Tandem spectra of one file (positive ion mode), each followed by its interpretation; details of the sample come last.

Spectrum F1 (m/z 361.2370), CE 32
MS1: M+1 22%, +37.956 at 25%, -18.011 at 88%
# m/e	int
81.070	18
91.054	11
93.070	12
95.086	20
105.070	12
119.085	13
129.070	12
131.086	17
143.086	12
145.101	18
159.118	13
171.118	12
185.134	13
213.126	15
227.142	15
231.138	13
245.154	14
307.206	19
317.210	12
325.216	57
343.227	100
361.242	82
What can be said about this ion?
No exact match. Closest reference: Prostaglandin A1, CCCCCC(O)C=CC1C=CC(=O)C1CCCCCCC(=O)O ([M+H-H2O]+ 319.2268), shifted by +42.0106 (+C2H2O). 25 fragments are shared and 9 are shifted. Ion formula C22H33O4+. The scaffold is a hypothesis. Elutes at 10.8 min.
Annotated peaks: 81.070: C6H9+; 91.054: C7H7+; 93.070: C7H9+; 95.086: C7H11+; 105.070: C8H9+; 119.085: C9H11+; 129.070: C10H9+; 131.086: C10H11+; 143.086: C11H11+; 145.101: C11H13+; 159.118: C12H15+; 231.138: C15H19O2+ (loss of C7H14O2); 245.154: C16H21O2+ (loss of C6H12O2); 325.216: C22H29O2+ (loss of 2 H2O); 343.227: C22H31O3+ (loss of H2O)

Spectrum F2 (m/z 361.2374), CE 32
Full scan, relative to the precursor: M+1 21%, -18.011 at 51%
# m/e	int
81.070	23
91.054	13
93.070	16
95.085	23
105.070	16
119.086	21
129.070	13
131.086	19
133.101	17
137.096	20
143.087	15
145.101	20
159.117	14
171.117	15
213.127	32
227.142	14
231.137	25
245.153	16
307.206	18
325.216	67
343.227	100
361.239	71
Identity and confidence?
Ion formula C22H33O4+; adduct and structure open. Confidence 1.00. Elutes at 10.9 min.
Annotated peaks: 81.070: C6H9+; 91.054: C7H7+; 93.070: C7H9+; 95.085: C7H11+; 105.070: C8H9+; 119.086: C9H11+; 129.070: C10H9+; 131.086: C10H11+; 133.101: C10H13+; 137.096: C9H13O+; 143.087: C11H11+; 145.101: C11H13+; 159.117: C12H15+; 171.117: C13H15+ (loss of C9H18O4); 213.127: C15H17O+ (loss of C7H16O3); 231.137: C15H19O2+ (loss of C7H14O2); 245.153: C16H21O2+ (loss of C6H12O2); 307.206: C22H27O+ (loss of 3 H2O); 325.216: C22H29O2+ (loss of 2 H2O); 343.227: C22H31O3+ (loss of H2O); 361.239: precursor

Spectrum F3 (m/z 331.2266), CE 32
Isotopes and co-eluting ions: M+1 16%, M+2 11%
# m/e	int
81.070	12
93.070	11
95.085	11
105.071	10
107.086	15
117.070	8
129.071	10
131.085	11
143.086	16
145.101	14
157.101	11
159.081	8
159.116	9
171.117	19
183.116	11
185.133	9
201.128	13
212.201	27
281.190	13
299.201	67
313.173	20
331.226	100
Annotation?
Ion formula C21H31O3+; adduct and structure open. Confidence 1.00. Elutes at 10.8 min.
Annotated peaks: 81.070: C6H9+; 93.070: C7H9+; 95.085: C7H11+; 105.071: C8H9+; 107.086: C8H11+; 117.070: C9H9+; 129.071: C10H9+; 131.085: C10H11+; 143.086: C11H11+ (loss of C10H20O3); 145.101: C11H13+ (loss of C10H18O3); 157.101: C12H13+ (loss of C9H18O3); 159.081: C11H11O+ (loss of C10H20O2); 171.117: C13H15+ (loss of C8H16O3); 183.116: C14H15+ (loss of C7H16O3); 185.133: C14H17+ (loss of C7H14O3); 201.128: C14H17O+ (loss of C7H14O2); 281.190: C20H25O+ (loss of CH6O2); 299.201: C20H27O2+ (loss of CH4O); 331.226: precursor

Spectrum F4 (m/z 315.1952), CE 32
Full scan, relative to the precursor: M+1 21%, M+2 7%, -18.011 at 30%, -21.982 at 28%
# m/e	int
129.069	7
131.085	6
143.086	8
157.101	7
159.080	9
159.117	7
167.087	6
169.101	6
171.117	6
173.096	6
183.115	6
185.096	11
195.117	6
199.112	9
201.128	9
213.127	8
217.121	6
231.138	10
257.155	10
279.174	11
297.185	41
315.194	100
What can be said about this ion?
Ion formula C20H27O3+; adduct and structure open. Confidence 1.00. Elutes at 10.8 min.
Annotated peaks: 129.069: C10H9+ (loss of C10H18O3); 131.085: C10H11+ (loss of C10H16O3); 143.086: C11H11+ (loss of C9H16O3); 157.101: C12H13+ (loss of C8H14O3); 159.080: C11H11O+ (loss of C9H16O2); 159.117: C12H15+ (loss of C8H12O3); 167.087: C13H11+ (loss of C7H16O3); 169.101: C13H13+ (loss of C7H14O3); 171.117: C13H15+ (loss of C7H12O3); 173.096: C12H13O+ (loss of C8H14O2); 185.096: C13H13O+ (loss of C7H14O2); 195.117: C15H15+ (loss of C5H12O3); 199.112: C14H15O+ (loss of C6H12O2); 201.128: C14H17O+ (loss of C6H10O2); 213.127: C15H17O+ (loss of C5H10O2); 231.138: C15H19O2+ (loss of C5H8O); 257.155: C17H21O2+ (loss of C3H6O); 279.174: C20H23O+ (loss of 2 H2O); 297.185: C20H25O2+ (loss of H2O); 315.194: precursor

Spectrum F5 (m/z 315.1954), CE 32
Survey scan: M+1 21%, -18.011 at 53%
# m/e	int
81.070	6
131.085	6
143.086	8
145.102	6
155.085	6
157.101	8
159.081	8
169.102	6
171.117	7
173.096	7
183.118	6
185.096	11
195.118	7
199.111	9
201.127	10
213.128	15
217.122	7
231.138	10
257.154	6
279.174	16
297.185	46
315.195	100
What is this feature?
Ion formula C20H27O3+; adduct and structure open. Confidence 1.00. Elutes at 10.9 min.
Annotated peaks: 81.070: C6H9+; 131.085: C10H11+ (loss of C10H16O3); 143.086: C11H11+ (loss of C9H16O3); 155.085: C12H11+ (loss of C8H16O3); 157.101: C12H13+ (loss of C8H14O3); 159.081: C11H11O+ (loss of C9H16O2); 169.102: C13H13+ (loss of C7H14O3); 171.117: C13H15+ (loss of C7H12O3); 173.096: C12H13O+ (loss of C8H14O2); 185.096: C13H13O+ (loss of C7H14O2); 195.118: C15H15+ (loss of C5H12O3); 199.111: C14H15O+ (loss of C6H12O2); 201.127: C14H17O+ (loss of C6H10O2); 213.128: C15H17O+ (loss of C5H10O2); 217.122: C14H17O2+ (loss of C6H10O); 231.138: C15H19O2+ (loss of C5H8O); 257.154: C17H21O2+ (loss of C3H6O); 279.174: C20H23O+ (loss of 2 H2O); 297.185: C20H25O2+ (loss of H2O); 315.195: precursor

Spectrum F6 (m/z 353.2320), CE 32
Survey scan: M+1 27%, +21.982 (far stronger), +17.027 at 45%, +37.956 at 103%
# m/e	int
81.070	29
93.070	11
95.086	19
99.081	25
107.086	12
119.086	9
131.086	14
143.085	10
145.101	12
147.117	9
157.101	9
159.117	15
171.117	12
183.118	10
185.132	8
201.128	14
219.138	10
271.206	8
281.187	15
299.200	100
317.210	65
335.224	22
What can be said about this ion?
Ion formula C20H33O5+; adduct and structure open. Confidence 1.00. Elutes at 10.8 min.
Annotated peaks: 81.070: C6H9+; 93.070: C7H9+; 95.086: C7H11+; 99.081: C6H11O+; 107.086: C8H11+; 119.086: C9H11+; 131.086: C10H11+; 143.085: C11H11+; 145.101: C11H13+; 147.117: C11H15+; 157.101: C12H13+ (loss of C8H20O5); 159.117: C12H15+ (loss of C8H18O5); 171.117: C13H15+ (loss of C7H18O5); 183.118: C14H15+ (loss of C6H18O5); 219.138: C14H19O2+ (loss of C6H14O3); 271.206: C19H27O+ (loss of CH6O4); 299.200: C20H27O2+ (loss of 3 H2O); 317.210: C20H29O3+ (loss of 2 H2O)

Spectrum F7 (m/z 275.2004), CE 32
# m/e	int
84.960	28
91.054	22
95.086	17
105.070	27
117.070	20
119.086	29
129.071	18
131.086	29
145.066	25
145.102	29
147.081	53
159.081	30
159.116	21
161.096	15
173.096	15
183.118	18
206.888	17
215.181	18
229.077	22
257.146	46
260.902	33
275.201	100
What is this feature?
Ion formula C18H27O2+; adduct and structure open. Confidence 1.00. Elutes at 10.9 min.
Annotated peaks: 91.054: C7H7+ (loss of C11H20O2); 95.086: C7H11+ (loss of C11H16O2); 105.070: C8H9+ (loss of C10H18O2); 117.070: C9H9+ (loss of C9H18O2); 119.086: C9H11+ (loss of C9H16O2); 129.071: C10H9+ (loss of C8H18O2); 131.086: C10H11+ (loss of C8H16O2); 145.066: C10H9O+ (loss of C8H18O); 145.102: C11H13+ (loss of C7H14O2); 147.081: C10H11O+ (loss of C8H16O); 159.081: C11H11O+ (loss of C7H16O); 161.096: C11H13O+ (loss of C7H14O); 173.096: C12H13O+ (loss of C6H14O); 275.201: precursor

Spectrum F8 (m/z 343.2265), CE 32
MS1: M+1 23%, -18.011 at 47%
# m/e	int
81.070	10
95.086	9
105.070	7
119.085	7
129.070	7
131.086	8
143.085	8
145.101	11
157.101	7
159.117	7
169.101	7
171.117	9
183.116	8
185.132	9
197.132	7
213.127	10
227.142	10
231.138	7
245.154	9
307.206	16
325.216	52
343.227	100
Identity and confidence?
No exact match. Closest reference: 3-alpha-7-beta-12-keto, CC(CCC(=O)O)C1CCC2C3C(O)CC4CC(O)CCC4(C)C3CC(=O)C12C ([M+H-2H2O]+ 371.2581), shifted by -28.0313 (-C2H4). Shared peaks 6, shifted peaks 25. That gives C22H31O3+. The scaffold is a hypothesis. Elutes at 10.8 min.
Annotated peaks: 95.086: C7H11+; 105.070: C8H9+; 119.085: C9H11+; 129.070: C10H9+; 131.086: C10H11+; 143.085: C11H11+; 145.101: C11H13+ (loss of C11H18O3); 157.101: C12H13+ (loss of C10H18O3); 159.117: C12H15+ (loss of C10H16O3); 169.101: C13H13+ (loss of C9H18O3); 171.117: C13H15+ (loss of C9H16O3); 185.132: C14H17+ (loss of C8H14O3); 197.132: C15H17+ (loss of C7H14O3); 213.127: C15H17O+ (loss of C7H14O2); 231.138: C15H19O2+ (loss of C7H12O); 245.154: C16H21O2+ (loss of C6H10O); 307.206: C22H27O+ (loss of 2 H2O); 325.216: C22H29O2+ (loss of H2O); 343.227: precursor

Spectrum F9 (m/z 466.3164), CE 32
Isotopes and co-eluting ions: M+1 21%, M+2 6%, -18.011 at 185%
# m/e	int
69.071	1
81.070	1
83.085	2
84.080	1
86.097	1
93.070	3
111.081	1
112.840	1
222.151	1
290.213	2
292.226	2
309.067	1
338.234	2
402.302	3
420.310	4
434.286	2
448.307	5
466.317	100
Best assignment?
Ion formula C26H44NO6+; adduct and structure open. Confidence 0.96. Elutes at 10.9 min.
Annotated peaks: 69.071: C5H9+; 81.070: C6H9+; 83.085: C6H11+; 84.080: C5H10N+; 86.097: C5H12N+; 93.070: C7H9+; 111.081: C7H11O+; 292.226: C18H30NO2+ (loss of C8H14O4); 402.302: C25H40NO3+ (loss of CH2O2 + H2O); 420.310: C25H42NO4+ (loss of CH2O2); 448.307: C26H42NO5+ (loss of H2O); 466.317: precursor

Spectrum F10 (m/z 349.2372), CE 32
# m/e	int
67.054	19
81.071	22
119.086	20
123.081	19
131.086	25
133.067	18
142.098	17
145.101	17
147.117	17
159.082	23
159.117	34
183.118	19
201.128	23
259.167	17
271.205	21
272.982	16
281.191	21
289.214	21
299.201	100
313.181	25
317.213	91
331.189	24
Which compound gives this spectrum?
Ion formula C21H33O4+; adduct and structure open. Confidence 1.00. Elutes at 10.9 min.
Annotated peaks: 67.054: C5H7+; 81.071: C6H9+; 119.086: C9H11+; 123.081: C8H11O+; 131.086: C10H11+; 145.101: C11H13+; 147.117: C11H15+; 159.117: C12H15+ (loss of C9H18O4); 183.118: C14H15+ (loss of C7H18O4); 201.128: C14H17O+ (loss of C7H16O3); 281.191: C20H25O+ (loss of CH8O3); 299.201: C20H27O2+ (loss of CH6O2)

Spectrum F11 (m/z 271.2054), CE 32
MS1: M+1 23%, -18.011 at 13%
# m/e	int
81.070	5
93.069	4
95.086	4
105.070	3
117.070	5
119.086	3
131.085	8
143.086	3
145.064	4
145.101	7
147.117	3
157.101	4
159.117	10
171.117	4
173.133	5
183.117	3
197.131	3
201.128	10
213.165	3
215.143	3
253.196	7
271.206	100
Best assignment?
Ion formula C19H27O+; adduct and structure open. Confidence 1.00. Elutes at 10.8 min.
Annotated peaks: 81.070: C6H9+ (loss of C13H18O); 93.069: C7H9+ (loss of C12H18O); 95.086: C7H11+ (loss of C12H16O); 105.070: C8H9+ (loss of C11H18O); 117.070: C9H9+ (loss of C10H18O); 119.086: C9H11+ (loss of C10H16O); 131.085: C10H11+ (loss of C9H16O); 143.086: C11H11+ (loss of C8H16O); 145.064: C10H9O+ (loss of C9H18); 145.101: C11H13+ (loss of C8H14O); 147.117: C11H15+ (loss of C8H12O); 157.101: C12H13+ (loss of C7H14O); 159.117: C12H15+ (loss of C7H12O); 171.117: C13H15+ (loss of C6H12O); 173.133: C13H17+ (loss of C6H10O); 183.117: C14H15+ (loss of C5H12O); 201.128: C14H17O+ (loss of C5H10); 213.165: C16H21+ (loss of C3H6O); 215.143: C15H19O+ (loss of C4H8); 253.196: C19H25+ (loss of H2O); 271.206: precursor

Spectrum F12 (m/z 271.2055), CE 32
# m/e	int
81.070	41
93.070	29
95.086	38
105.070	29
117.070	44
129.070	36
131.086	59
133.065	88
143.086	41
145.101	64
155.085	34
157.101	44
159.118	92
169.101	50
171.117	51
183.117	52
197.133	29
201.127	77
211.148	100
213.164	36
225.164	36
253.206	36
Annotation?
Ion formula C19H27O+; adduct and structure open. Confidence 1.00. Elutes at 10.8 min.
Annotated peaks: 81.070: C6H9+ (loss of C13H18O); 93.070: C7H9+ (loss of C12H18O); 95.086: C7H11+ (loss of C12H16O); 105.070: C8H9+ (loss of C11H18O); 117.070: C9H9+ (loss of C10H18O); 129.070: C10H9+ (loss of C9H18O); 131.086: C10H11+ (loss of C9H16O); 133.065: C9H9O+ (loss of C10H18); 143.086: C11H11+ (loss of C8H16O); 145.101: C11H13+ (loss of C8H14O); 155.085: C12H11+ (loss of C7H16O); 157.101: C12H13+ (loss of C7H14O); 159.118: C12H15+ (loss of C7H12O); 169.101: C13H13+ (loss of C6H14O); 171.117: C13H15+ (loss of C6H12O); 183.117: C14H15+ (loss of C5H12O); 197.133: C15H17+ (loss of C4H10O); 201.127: C14H17O+ (loss of C5H10); 211.148: C16H19+ (loss of C3H8O); 213.164: C16H21+ (loss of C3H6O); 225.164: C17H21+ (loss of C2H6O)

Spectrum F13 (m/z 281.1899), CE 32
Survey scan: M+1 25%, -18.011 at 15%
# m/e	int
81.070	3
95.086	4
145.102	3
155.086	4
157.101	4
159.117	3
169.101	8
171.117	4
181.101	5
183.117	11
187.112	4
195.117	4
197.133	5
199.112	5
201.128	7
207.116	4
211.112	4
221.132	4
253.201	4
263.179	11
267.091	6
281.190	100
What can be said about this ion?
Ion formula C20H25O+; adduct and structure open. Confidence 0.99. Elutes at 10.8 min.
Annotated peaks: 81.070: C6H9+; 95.086: C7H11+ (loss of C13H14O); 145.102: C11H13+ (loss of C9H12O); 155.086: C12H11+ (loss of C8H14O); 157.101: C12H13+ (loss of C8H12O); 159.117: C12H15+ (loss of C8H10O); 169.101: C13H13+ (loss of C7H12O); 171.117: C13H15+ (loss of C7H10O); 181.101: C14H13+ (loss of C6H12O); 183.117: C14H15+ (loss of C6H10O); 187.112: C13H15O+ (loss of C7H10); 195.117: C15H15+ (loss of C5H10O); 197.133: C15H17+ (loss of C5H8O); 199.112: C14H15O+ (loss of C6H10); 201.128: C14H17O+ (loss of C6H8); 207.116: C16H15+ (loss of C4H10O); 211.112: C15H15O+ (loss of C5H10); 221.132: C17H17+ (loss of C3H8O); 263.179: C20H23+ (loss of H2O); 281.190: precursor

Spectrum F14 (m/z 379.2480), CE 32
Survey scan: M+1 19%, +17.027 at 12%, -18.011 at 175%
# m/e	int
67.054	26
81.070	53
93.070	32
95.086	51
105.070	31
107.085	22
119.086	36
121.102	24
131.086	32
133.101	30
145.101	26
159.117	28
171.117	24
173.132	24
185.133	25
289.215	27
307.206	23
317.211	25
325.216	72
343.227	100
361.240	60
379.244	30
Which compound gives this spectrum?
Ion formula C22H35O5+; adduct and structure open. Confidence 0.99. Elutes at 10.9 min.
Annotated peaks: 67.054: C5H7+; 81.070: C6H9+; 93.070: C7H9+; 95.086: C7H11+; 105.070: C8H9+; 107.085: C8H11+; 119.086: C9H11+; 121.102: C9H13+; 131.086: C10H11+; 133.101: C10H13+; 145.101: C11H13+; 159.117: C12H15+; 171.117: C13H15+; 173.132: C13H17+; 185.133: C14H17+ (loss of C8H18O5); 289.215: C19H29O2+ (loss of C3H6O3); 307.206: C22H27O+ (loss of H8O4); 317.211: C20H29O3+ (loss of C2H6O2); 325.216: C22H29O2+ (loss of 3 H2O); 343.227: C22H31O3+ (loss of 2 H2O); 379.244: precursor

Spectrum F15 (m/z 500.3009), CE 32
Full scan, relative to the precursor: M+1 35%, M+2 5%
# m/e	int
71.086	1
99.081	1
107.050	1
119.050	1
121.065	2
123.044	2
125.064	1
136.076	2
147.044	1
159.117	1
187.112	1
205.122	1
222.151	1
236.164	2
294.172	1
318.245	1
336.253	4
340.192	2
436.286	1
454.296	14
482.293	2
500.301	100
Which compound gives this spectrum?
Ion formula C29H42NO6+; adduct and structure open. Class: Carboxylic acids and derivatives. Confidence 0.99. Elutes at 10.9 min.
Annotated peaks: 71.086: C5H11+; 99.081: C6H11O+; 107.050: C7H7O+; 119.050: C8H7O+; 121.065: C8H9O+; 123.044: C7H7O2+; 136.076: C8H10NO+; 147.044: C9H7O2+; 159.117: C12H15+; 187.112: C13H15O+; 205.122: C13H17O2+; 236.164: C14H22NO2+; 336.253: C20H34NO3+ (loss of C9H8O3); 340.192: C21H26NO3+ (loss of C8H16O3); 436.286: C28H38NO3+ (loss of CH2O2 + H2O); 454.296: C28H40NO4+ (loss of CH2O2); 500.301: precursor

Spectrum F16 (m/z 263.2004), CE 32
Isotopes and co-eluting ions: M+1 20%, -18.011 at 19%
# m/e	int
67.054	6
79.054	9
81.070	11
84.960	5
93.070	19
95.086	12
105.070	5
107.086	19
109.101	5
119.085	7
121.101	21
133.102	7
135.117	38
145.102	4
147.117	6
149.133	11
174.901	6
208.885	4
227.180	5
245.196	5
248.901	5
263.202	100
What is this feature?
Ion formula C17H27O2+; adduct and structure open. Confidence 1.00. Elutes at 10.8 min.
Annotated peaks: 67.054: C5H7+ (loss of C12H20O2); 79.054: C6H7+ (loss of C11H20O2); 81.070: C6H9+ (loss of C11H18O2); 93.070: C7H9+ (loss of C10H18O2); 95.086: C7H11+ (loss of C10H16O2); 105.070: C8H9+ (loss of C9H18O2); 107.086: C8H11+ (loss of C9H16O2); 109.101: C8H13+ (loss of C9H14O2); 119.085: C9H11+ (loss of C8H16O2); 121.101: C9H13+ (loss of C8H14O2); 133.102: C10H13+ (loss of C7H14O2); 135.117: C10H15+ (loss of C7H12O2); 145.102: C11H13+ (loss of C6H14O2); 147.117: C11H15+ (loss of C6H12O2); 149.133: C11H17+ (loss of C6H10O2); 227.180: C17H23+ (loss of 2 H2O); 263.202: precursor

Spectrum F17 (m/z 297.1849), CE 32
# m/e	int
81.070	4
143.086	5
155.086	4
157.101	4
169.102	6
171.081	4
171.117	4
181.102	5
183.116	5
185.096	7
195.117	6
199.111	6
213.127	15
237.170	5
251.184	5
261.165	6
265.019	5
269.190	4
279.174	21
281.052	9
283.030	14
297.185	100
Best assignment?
Ion formula C20H25O2+; adduct and structure open. Confidence 1.00. Elutes at 10.9 min.
Annotated peaks: 81.070: C6H9+; 143.086: C11H11+ (loss of C9H14O2); 155.086: C12H11+ (loss of C8H14O2); 157.101: C12H13+ (loss of C8H12O2); 169.102: C13H13+ (loss of C7H12O2); 171.081: C12H11O+ (loss of C8H14O); 171.117: C13H15+ (loss of C7H10O2); 181.102: C14H13+ (loss of C6H12O2); 183.116: C14H15+ (loss of C6H10O2); 185.096: C13H13O+ (loss of C7H12O); 195.117: C15H15+ (loss of C5H10O2); 213.127: C15H17O+ (loss of C5H8O); 261.165: C20H21+ (loss of 2 H2O); 269.190: C19H25O+ (loss of CO); 279.174: C20H23O+ (loss of H2O); 297.185: precursor

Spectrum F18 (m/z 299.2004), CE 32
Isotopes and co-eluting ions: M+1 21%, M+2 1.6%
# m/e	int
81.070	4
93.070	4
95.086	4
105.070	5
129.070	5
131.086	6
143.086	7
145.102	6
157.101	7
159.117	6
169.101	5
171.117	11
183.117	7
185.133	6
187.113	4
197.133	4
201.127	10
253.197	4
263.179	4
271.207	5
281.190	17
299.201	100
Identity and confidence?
Ion formula C20H27O2+; adduct and structure open. Confidence 1.00. Elutes at 10.9 min.
Annotated peaks: 81.070: C6H9+; 93.070: C7H9+; 95.086: C7H11+; 105.070: C8H9+ (loss of C12H18O2); 129.070: C10H9+ (loss of C10H18O2); 131.086: C10H11+ (loss of C10H16O2); 143.086: C11H11+ (loss of C9H16O2); 145.102: C11H13+ (loss of C9H14O2); 157.101: C12H13+ (loss of C8H14O2); 159.117: C12H15+ (loss of C8H12O2); 169.101: C13H13+ (loss of C7H14O2); 171.117: C13H15+ (loss of C7H12O2); 183.117: C14H15+ (loss of C6H12O2); 185.133: C14H17+ (loss of C6H10O2); 187.113: C13H15O+ (loss of C7H12O); 197.133: C15H17+ (loss of C5H10O2); 201.127: C14H17O+ (loss of C6H10O); 263.179: C20H23+ (loss of 2 H2O); 271.207: C19H27O+ (loss of CO); 281.190: C20H25O+ (loss of H2O); 299.201: precursor

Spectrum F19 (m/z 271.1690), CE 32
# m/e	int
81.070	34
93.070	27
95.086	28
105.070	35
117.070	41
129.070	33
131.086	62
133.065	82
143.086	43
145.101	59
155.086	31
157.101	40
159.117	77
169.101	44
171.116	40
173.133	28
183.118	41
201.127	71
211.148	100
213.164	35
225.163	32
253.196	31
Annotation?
Ion formula C18H23O2+; adduct and structure open. Confidence 0.95. Elutes at 10.8 min.
Annotated peaks: 81.070: C6H9+ (loss of C12H14O2); 93.070: C7H9+ (loss of C11H14O2); 95.086: C7H11+ (loss of C11H12O2); 105.070: C8H9+ (loss of C10H14O2); 117.070: C9H9+ (loss of C9H14O2); 129.070: C10H9+ (loss of C8H14O2); 131.086: C10H11+ (loss of C8H12O2); 133.065: C9H9O+ (loss of C9H14O); 143.086: C11H11+ (loss of C7H12O2); 145.101: C11H13+ (loss of C7H10O2); 155.086: C12H11+ (loss of C6H12O2); 157.101: C12H13+ (loss of C6H10O2); 159.117: C12H15+ (loss of C6H8O2); 169.101: C13H13+ (loss of C5H10O2); 171.116: C13H15+ (loss of C5H8O2); 173.133: C13H17+ (loss of C5H6O2); 183.118: C14H15+ (loss of C4H8O2); 201.127: C14H17O+ (loss of C4H6O); 211.148: C16H19+ (loss of C2H4O2); 213.164: C16H21+ (loss of C2H2O2); 225.163: C17H21+ (loss of CH2O2)

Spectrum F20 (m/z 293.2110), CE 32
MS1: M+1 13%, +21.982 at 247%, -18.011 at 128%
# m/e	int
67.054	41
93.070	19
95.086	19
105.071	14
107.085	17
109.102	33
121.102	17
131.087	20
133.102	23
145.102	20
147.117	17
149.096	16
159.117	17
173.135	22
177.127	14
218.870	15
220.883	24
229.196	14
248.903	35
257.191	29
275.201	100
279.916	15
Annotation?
Ion formula C18H29O3+; adduct and structure open. Confidence 1.00. Elutes at 10.9 min.
Annotated peaks: 67.054: C5H7+; 93.070: C7H9+; 95.086: C7H11+ (loss of C11H18O3); 105.071: C8H9+ (loss of C10H20O3); 107.085: C8H11+ (loss of C10H18O3); 109.102: C8H13+ (loss of C10H16O3); 121.102: C9H13+ (loss of C9H16O3); 133.102: C10H13+ (loss of C8H16O3); 145.102: C11H13+ (loss of C7H16O3); 147.117: C11H15+ (loss of C7H14O3); 149.096: C10H13O+ (loss of C8H16O2); 159.117: C12H15+ (loss of C6H14O3); 177.127: C12H17O+ (loss of C6H12O2); 229.196: C17H25+ (loss of CH2O2 + H2O); 257.191: C18H25O+ (loss of 2 H2O); 275.201: C18H27O2+ (loss of H2O)

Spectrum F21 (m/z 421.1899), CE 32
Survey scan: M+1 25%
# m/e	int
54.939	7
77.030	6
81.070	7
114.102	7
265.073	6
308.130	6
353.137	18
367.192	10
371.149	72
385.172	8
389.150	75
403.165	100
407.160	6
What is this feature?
Unassigned. Elutes at 10.9 min.

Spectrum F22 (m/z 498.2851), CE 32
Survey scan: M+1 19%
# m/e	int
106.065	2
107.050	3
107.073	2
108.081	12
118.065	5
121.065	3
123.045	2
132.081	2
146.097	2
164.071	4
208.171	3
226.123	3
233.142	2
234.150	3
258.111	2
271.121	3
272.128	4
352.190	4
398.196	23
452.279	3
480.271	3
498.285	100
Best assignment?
Ion formula C29H40NO6+; adduct and structure open. Class: Carboxylic acids and derivatives. Confidence 0.98. Elutes at 10.8 min.
Annotated peaks: 106.065: C7H8N+; 107.050: C7H7O+; 108.081: C7H10N+; 118.065: C8H8N+; 121.065: C8H9O+; 123.045: C7H7O2+; 132.081: C9H10N+; 146.097: C10H12N+; 164.071: C9H10NO2+; 226.123: C15H16NO+; 234.150: C14H20NO2+; 271.121: C16H17NO3+•; 272.128: C16H18NO3+; 352.190: C22H26NO3+ (loss of C7H14O3); 398.196: C23H28NO5+ (loss of C6H12O); 452.279: C28H38NO4+ (loss of CH2O2); 498.285: precursor

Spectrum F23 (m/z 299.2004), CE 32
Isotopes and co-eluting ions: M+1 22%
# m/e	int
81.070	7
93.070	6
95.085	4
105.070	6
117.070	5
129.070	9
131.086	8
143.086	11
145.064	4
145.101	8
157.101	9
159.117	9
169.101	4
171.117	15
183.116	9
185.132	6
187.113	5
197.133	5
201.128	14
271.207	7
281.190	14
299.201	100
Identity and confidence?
Ion formula C20H27O2+; adduct and structure open. Confidence 1.00. Elutes at 10.8 min.
Annotated peaks: 81.070: C6H9+; 93.070: C7H9+; 95.085: C7H11+; 105.070: C8H9+ (loss of C12H18O2); 117.070: C9H9+ (loss of C11H18O2); 129.070: C10H9+ (loss of C10H18O2); 131.086: C10H11+ (loss of C10H16O2); 143.086: C11H11+ (loss of C9H16O2); 145.064: C10H9O+ (loss of C10H18O); 145.101: C11H13+ (loss of C9H14O2); 157.101: C12H13+ (loss of C8H14O2); 159.117: C12H15+ (loss of C8H12O2); 169.101: C13H13+ (loss of C7H14O2); 171.117: C13H15+ (loss of C7H12O2); 183.116: C14H15+ (loss of C6H12O2); 185.132: C14H17+ (loss of C6H10O2); 187.113: C13H15O+ (loss of C7H12O); 197.133: C15H17+ (loss of C5H10O2); 201.128: C14H17O+ (loss of C6H10O); 281.190: C20H25O+ (loss of H2O); 299.201: precursor

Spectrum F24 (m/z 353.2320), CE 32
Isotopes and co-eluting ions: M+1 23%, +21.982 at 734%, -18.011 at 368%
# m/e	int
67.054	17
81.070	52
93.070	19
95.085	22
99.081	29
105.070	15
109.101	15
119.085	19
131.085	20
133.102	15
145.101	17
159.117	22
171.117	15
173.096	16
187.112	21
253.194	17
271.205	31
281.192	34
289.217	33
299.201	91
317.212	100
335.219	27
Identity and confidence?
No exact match. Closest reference: 13,14-dihydro-15-keto Prostaglandin E1, CCCCCC(=O)CCC1C(O)CC(=O)C1CCCCCCC(=O)O ([M+H]+ 355.2479), shifted by -2.0157 (-H2). 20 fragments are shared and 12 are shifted. That gives C20H32O5 ([M+H]+). The link is tentative. Elutes at 10.9 min.
Annotated peaks: 81.070: C6H9+; 93.070: C7H9+; 99.081: C6H11O+; 105.070: C8H9+; 109.101: C8H13+; 119.085: C9H11+; 131.085: C10H11+; 133.102: C10H13+; 145.101: C11H13+; 159.117: C12H15+ (loss of C8H18O5); 171.117: C13H15+ (loss of C7H18O5); 187.112: C13H15O+ (loss of C7H18O4); 271.205: C19H27O+ (loss of CH6O4); 289.217: C19H29O2+ (loss of CH2O2 + H2O); 299.201: C20H27O2+ (loss of 3 H2O); 317.212: C20H29O3+ (loss of 2 H2O)

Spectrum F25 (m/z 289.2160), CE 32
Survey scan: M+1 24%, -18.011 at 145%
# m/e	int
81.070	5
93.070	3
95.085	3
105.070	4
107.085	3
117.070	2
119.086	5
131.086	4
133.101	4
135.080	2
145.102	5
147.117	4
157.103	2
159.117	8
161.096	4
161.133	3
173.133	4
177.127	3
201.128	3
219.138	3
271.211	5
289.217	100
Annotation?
Ion formula C19H29O2+; adduct and structure open. Confidence 1.00. May be an in-source fragment of F24. Elutes at 10.8 min.
Annotated peaks: 81.070: C6H9+; 93.070: C7H9+ (loss of C12H20O2); 95.085: C7H11+ (loss of C12H18O2); 105.070: C8H9+ (loss of C11H20O2); 107.085: C8H11+ (loss of C11H18O2); 117.070: C9H9+ (loss of C10H20O2); 119.086: C9H11+ (loss of C10H18O2); 131.086: C10H11+ (loss of C9H18O2); 133.101: C10H13+ (loss of C9H16O2); 135.080: C9H11O+ (loss of C10H18O); 145.102: C11H13+ (loss of C8H16O2); 147.117: C11H15+ (loss of C8H14O2); 159.117: C12H15+ (loss of C7H14O2); 161.096: C11H13O+ (loss of C8H16O); 161.133: C12H17+ (loss of C7H12O2); 173.133: C13H17+ (loss of C6H12O2); 177.127: C12H17O+ (loss of C7H12O); 201.128: C14H17O+ (loss of C5H12O); 219.138: C14H19O2+ (loss of C5H10); 289.217: precursor

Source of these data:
Organism: Homo sapiens
Acquired on: Thermo Q Exactive HF-X Orbitrap
Study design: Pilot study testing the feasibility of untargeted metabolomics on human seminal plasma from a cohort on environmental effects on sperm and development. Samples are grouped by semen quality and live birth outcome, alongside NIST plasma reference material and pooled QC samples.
Material: seminal plasma
Birth outcome: Not-live birth
Clinical group: normal semen quality
Sample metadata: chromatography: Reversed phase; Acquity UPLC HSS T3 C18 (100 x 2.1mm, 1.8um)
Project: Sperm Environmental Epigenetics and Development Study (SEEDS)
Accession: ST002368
